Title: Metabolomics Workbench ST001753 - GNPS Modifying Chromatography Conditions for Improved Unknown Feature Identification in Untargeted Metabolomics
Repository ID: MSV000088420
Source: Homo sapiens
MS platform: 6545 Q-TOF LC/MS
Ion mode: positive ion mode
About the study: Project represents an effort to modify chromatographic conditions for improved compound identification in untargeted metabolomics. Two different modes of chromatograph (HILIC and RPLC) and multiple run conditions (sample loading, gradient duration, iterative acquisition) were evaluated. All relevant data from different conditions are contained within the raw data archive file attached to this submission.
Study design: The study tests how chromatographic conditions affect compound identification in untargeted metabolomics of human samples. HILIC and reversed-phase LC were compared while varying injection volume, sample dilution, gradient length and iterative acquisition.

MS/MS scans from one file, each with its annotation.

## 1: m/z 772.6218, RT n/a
big peaks: 184.072 [C5H15NO4P+] 772.620 [C44H87NO7P+ precursor]
Which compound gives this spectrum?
[M+H]+ of PC O-36:2, C44H86NO7P.

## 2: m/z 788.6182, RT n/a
big peaks: 184.072 [C5H15NO4P+] 788.617 [C44H87NO8P+ precursor]
What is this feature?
phosphatidylcholine; PC 36:1; C44H86NO8P; [M+H]+.

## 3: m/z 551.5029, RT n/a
big peaks: 551.501 [C35H67O4+ precursor]
mid-size peaks: 57.070 [C4H9+] 71.085 [C5H11+] 97.102 [C7H13+]
small peaks: 43.054 [C3H7+] 67.054 [C5H7+] 69.069 [C5H9+] 74.097 81.070 [C6H9+] 83.085 [C6H11+] 85.101 [C6H13+] 87.043 [C4H7O2+] 95.085 [C7H11+] 109.101 [C8H13+] 123.117 [C9H15+] 125.131 137.133 [C10H17+] 153.159 215.177 239.233 280.890 290.159
Which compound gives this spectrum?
The ion is C35H67O4+. Class: Glycerolipids.

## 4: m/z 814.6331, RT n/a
big peaks: 184.072 [C5H15NO4P+] 814.629 [C46H89NO8P+ precursor]
Annotation?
Ion C46H89NO8P+, likely [M+H]+ of C46H88NO8P; structure open. Class: Glycerophospholipids.

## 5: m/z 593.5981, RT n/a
big peaks: 309.326 [C20H41N2+] 310.309 [C20H40NO+] 327.336 [C20H43N2O+] 593.596 [C38H77N2O2+ precursor]
small peaks: 311.312 328.340
Which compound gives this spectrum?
The ion is C38H77N2O2+. Class: Fatty Acyls.
